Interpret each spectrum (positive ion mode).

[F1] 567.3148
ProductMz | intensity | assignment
81.0700 | 0.109 | C6H9+
93.0699 | 0.076 | C7H9+
95.0855 | 0.075 | C7H11+
109.1012 | 0.102 | C8H13+
135.1167 | 0.196 | C10H15+
141.0181 | 0.071 | C6H5O4+
147.1168 | 0.122 | C11H15+
153.1274 | 0.289 | C10H17O+
159.1169 | 0.319 | C12H15+
161.1323 | 0.158 | C12H17+
173.1321 | 0.119 | C13H17+
199.1479 | 0.074 | C15H19+
203.0337 | 0.319 | C11H7O4+
204.0371 | 0.110 | 
337.2529 | 0.159 | C24H33O+
355.2632 | 1.000 | C24H35O2+
356.2663 | 0.134 | 
373.2740 | 0.295 | C24H37O3+
Annotation: Ion formula C30H47O10+; adduct and structure open. RT 261 s.

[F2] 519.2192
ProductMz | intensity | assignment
61.0400 | 0.042 | 
81.0701 | 0.031 | 
85.0284 | 0.134 | C4H5O2+
95.0852 | 0.037 | 
119.0855 | 0.031 | 
137.0594 | 0.067 | C8H9O2+
163.1476 | 0.037 | 
165.0909 | 0.422 | C10H13O2+
199.0205 | 0.048 | C6H8NaO6+
342.2634 | 0.075 | 
343.1880 | 1.000 | C19H28NaO4+
344.1908 | 0.112 | 
371.2366 | 0.035 | 
389.2468 | 0.097 | 
519.2192 | 0.347 | precursor
Annotation: C25H36NaO10+; most likely C25H36O10 as [M+Na]+. No structure assigned. RT 264 s.
Candidates for C25H36O10 [M+Na]+, with the chance of each: alpha-CMBHC glucuronide, Cc1c(C)c2c(c(C)c1OC1OC(C(=O)O)C(O)C(O)C1O)CCC(C)(CCCC(C)C(=O)O)O2 0.10; something else 0.90

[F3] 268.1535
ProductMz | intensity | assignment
136.0755 | 0.059 | C8H10NO+
148.0755 | 0.106 | C9H10NO+
153.0542 | 0.035 | 
166.0860 | 0.084 | C9H12NO2+
204.1382 | 0.399 | C13H18NO+ (CH2O2 + H2O lost)
209.1171 | 1.000 | C12H17O3+ (C2H5NO lost)
222.1487 | 0.069 | C13H20NO2+ (CH2O2 lost)
250.1434 | 0.077 | C14H20NO3+ (H2O lost)
251.1265 | 0.073 | C14H19O4+ (NH3 lost)
268.1538 | 0.078 | precursor
Annotation: Ion formula C14H22NO4+; adduct and structure open. RT 267 s.

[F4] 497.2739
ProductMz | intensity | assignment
69.0701 | 0.384 | C5H9+
81.0699 | 0.663 | C6H9+
93.0698 | 0.418 | C7H9+
95.0854 | 1.000 | C7H11+
107.0855 | 0.806 | C8H11+
109.1011 | 0.574 | C8H13+
114.0662 | 0.518 | 
119.0856 | 0.415 | C9H11+
121.1011 | 0.712 | C9H13+
123.1168 | 0.668 | C9H15+
133.1012 | 0.511 | C10H13+
135.1167 | 0.437 | C10H15+
145.1010 | 0.409 | C11H13+
147.1166 | 0.419 | C11H15+
159.1169 | 0.453 | C12H15+
161.1322 | 0.625 | C12H17+
163.1478 | 0.374 | C12H19+
303.2306 | 0.373 | C20H31O2+
Annotation: Ion formula C26H41O9+; adduct and structure open. RT 269 s.

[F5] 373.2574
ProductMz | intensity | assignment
81.0699 | 0.650 | C6H9+
85.0648 | 0.741 | C5H9O+
93.0698 | 0.282 | C7H9+
95.0853 | 0.387 | C7H11+
99.0803 | 0.418 | C6H11O+
107.0853 | 0.503 | C8H11+
109.1010 | 0.227 | C8H13+
119.0854 | 0.216 | C9H11+
121.1006 | 0.303 | C9H13+
131.0853 | 0.245 | C10H11+
133.1010 | 0.362 | C10H13+
149.0958 | 0.414 | C10H13O+
167.1064 | 0.314 | C10H15O2+
241.1951 | 0.200 | C18H25+
283.2044 | 0.262 | C20H27O+ (H10O5 lost)
301.2154 | 1.000 | C20H29O2+ (H8O4 lost)
319.2256 | 0.566 | C20H31O3+ (3 H2O lost)
355.2621 | 0.218 | 
Annotation: Ion formula C20H37O6+; adduct and structure open. RT 287 s.

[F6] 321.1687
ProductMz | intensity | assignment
77.0057 | 0.865 | 
81.0699 | 0.192 | C6H9+
94.0320 | 0.678 | 
95.0853 | 0.148 | C7H11+
109.1010 | 0.272 | C8H13+
121.1011 | 0.148 | C9H13+
125.0959 | 0.162 | C8H13O+
129.0179 | 0.374 | C5H5O4+
157.0134 | 0.277 | C6H5O5+
165.0546 | 0.187 | C9H9O3+
167.0702 | 1.000 | C9H11O3+
185.0809 | 0.253 | C9H13O4+
191.0700 | 0.157 | C11H11O3+
205.0856 | 0.593 | C12H13O3+
275.1637 | 0.260 | C17H23O3+ (CH2O2 lost)
285.1481 | 0.382 | C18H21O3+ (2 H2O lost)
303.1584 | 0.474 | C18H23O4+ (H2O lost)
321.1671 | 0.305 | precursor
Annotation: Ion formula C18H25O5+; adduct and structure open. RT 289 s.

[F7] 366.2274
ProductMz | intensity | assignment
60.0812 | 0.086 | C3H10N+
81.0700 | 0.123 | C6H9+
85.0284 | 1.000 | C4H5O2+
95.0855 | 0.120 | C7H11+
119.0855 | 0.081 | C9H11+
121.1012 | 0.114 | C9H13+
129.0180 | 0.131 | C5H5O4+
145.1015 | 0.082 | C11H13+
163.1478 | 0.129 | C12H19+
167.0700 | 0.085 | C9H11O3+
187.1487 | 0.050 | C14H19+
205.0861 | 0.091 | C12H13O3+
205.1223 | 0.523 | C13H17O2+
223.1330 | 0.188 | C13H19O3+
285.1485 | 0.089 | C18H21O3+ (C2H11NO2 lost)
303.1588 | 0.104 | C18H23O4+ (C2H9NO lost)
307.1533 | 0.547 | C17H23O5+ (C3H9N lost)
366.2266 | 0.206 | precursor
Annotation: Tentative composition C20H32NO5+. RT 289 s.

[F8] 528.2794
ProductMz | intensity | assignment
59.0495 | 0.052 | C3H7O+
87.0440 | 0.617 | C4H7O2+
89.0597 | 0.221 | C4H9O2+
103.0389 | 1.000 | C4H7O3+
114.0660 | 0.068 | 
131.0701 | 0.191 | C6H11O3+
133.0858 | 0.144 | C6H13O3+
143.0857 | 0.088 | C11H11+
147.0651 | 0.095 | C6H11O4+
169.0645 | 0.041 | C12H9O+
171.0803 | 0.814 | C12H11O+
175.0964 | 0.117 | C8H15O4+
185.0958 | 0.050 | C13H13O+
197.0957 | 0.136 | C14H13O+
215.1066 | 0.238 | C14H15O2+
235.1172 | 0.041 | C10H19O6+
259.1316 | 0.055 | C16H19O3+
447.3454 | 0.045 | 
Annotation: C26H42NO10+; most likely C26H38O10 as [M+NH4]+. No structure assigned. RT 290 s.

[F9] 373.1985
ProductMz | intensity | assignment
69.0702 | 0.063 | C5H9+
81.0701 | 0.308 | C6H9+
85.0650 | 0.093 | C5H9O+
91.0540 | 0.065 | C7H7+
93.0697 | 0.151 | C7H9+
95.0854 | 0.222 | C7H11+
107.0854 | 0.197 | C8H11+
109.1011 | 0.159 | C8H13+
133.1007 | 0.065 | C10H13+
135.1167 | 0.096 | C10H15+
151.1118 | 0.183 | C10H15O+
161.1323 | 0.073 | C12H17+
171.1198 | 0.081 | 
301.2162 | 0.251 | 
319.2275 | 0.166 | 
355.1877 | 0.424 | C20H28NaO4+ (H2O lost)
355.2606 | 0.072 | 
373.1981 | 1.000 | precursor
Annotation: C20H30NaO5+; most likely C20H30O5 as [M+Na]+. No structure assigned. RT 292 s.

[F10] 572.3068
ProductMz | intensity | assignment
59.0495 | 0.086 | C3H7O+
87.0441 | 0.531 | C4H7O2+
89.0597 | 0.237 | C4H9O2+
103.0389 | 1.000 | C4H7O3+
131.0703 | 0.236 | C6H11O3+
133.0858 | 0.150 | C6H13O3+
143.0855 | 0.104 | C11H11+
147.0650 | 0.103 | C6H11O4+
171.0804 | 0.778 | C12H11O+
172.0836 | 0.063 | 
175.0960 | 0.090 | C8H15O4+
197.0962 | 0.126 | C14H13O+
215.1066 | 0.207 | C14H15O2+
259.1330 | 0.072 | C16H19O3+
357.2787 | 0.067 | C24H37O2+
414.3003 | 0.043 | C26H40NO3+
447.3464 | 0.045 | 
Annotation: C28H46NO11+; most likely C28H42O11 as [M+NH4]+. No structure assigned. RT 292 s.
Candidates for C28H42O11 [M+NH4]+, with the chance of each: O=C(O)COCCOCCOCCOCCOCCOCCOCCOCCOc1cccc2ccccc12 (in silico) 0.07; O=C(O)COCCOCCOCCOCCOCCOCCOCCOCCOc1ccc2ccccc2c1 (in silico) 0.03; something else 0.90

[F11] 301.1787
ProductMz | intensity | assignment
69.0702 | 0.557 | C5H9+
81.0700 | 0.661 | C6H9+
85.0284 | 0.869 | C4H5O2+
93.0698 | 0.970 | C7H9+
95.0854 | 0.906 | C7H11+
105.0697 | 0.667 | C8H9+
107.0854 | 0.862 | C8H11+
109.1011 | 0.677 | C8H13+
119.0855 | 0.748 | C9H11+
121.1010 | 0.994 | C9H13+
133.1014 | 0.849 | C10H13+
135.1165 | 0.599 | C10H15+
145.1006 | 0.802 | C11H13+
147.1170 | 0.652 | C11H15+
159.1173 | 0.964 | C12H15+
163.1479 | 0.568 | C12H19+
165.0910 | 1.000 | C10H13O2+
187.1476 | 0.676 | C14H19+
Annotation: Precursor ion composition C19H25O3+; no structure assigned. RT 296 s.

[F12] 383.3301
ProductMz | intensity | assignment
81.0699 | 0.464 | C6H9+
83.0856 | 0.150 | C6H11+
93.0702 | 0.139 | C7H9+
95.0856 | 0.490 | C7H11+
107.0856 | 0.300 | C8H11+
109.1012 | 0.360 | C8H13+
114.0659 | 0.471 | 
119.0856 | 0.265 | C9H11+
121.1012 | 0.373 | C9H13+
133.1011 | 0.276 | C10H13+
135.1166 | 0.291 | C10H15+
147.1168 | 0.299 | C11H15+
149.1330 | 0.150 | C11H17+
159.1170 | 0.139 | C12H15+
161.1324 | 0.275 | C12H17+
175.1482 | 0.233 | C13H19+
189.1631 | 0.203 | C14H21+
383.3324 | 1.000 | precursor
Annotation: Ion formula C27H43O+; adduct and structure open. Class: Steroids and steroid derivatives. RT 304 s.
Candidates for C27H42O [M+H]+, with the chance of each: C=C(C)C=CC=C(C)C1CCC2C3CCC4CCC(O)CC4(C)C3CCC12C 0.07; cholest-5-en-23-yn-3beta-ol, CC(C)C#CCC(C)C1CCC2C3CC=C4CC(O)CCC4(C)C3CCC12C 0.05; something else 0.88

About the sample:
Organism or sample type: Homo sapiens
Instrument: Q Exactive
This injection: clinical group: type 1 diabetes, overweight; method: C18 RP-UHPLC, positive mode, Q Exactive; material: urine
Title: IIN - Seed Urine Data
Keywords: Urine, Diabetes, Human
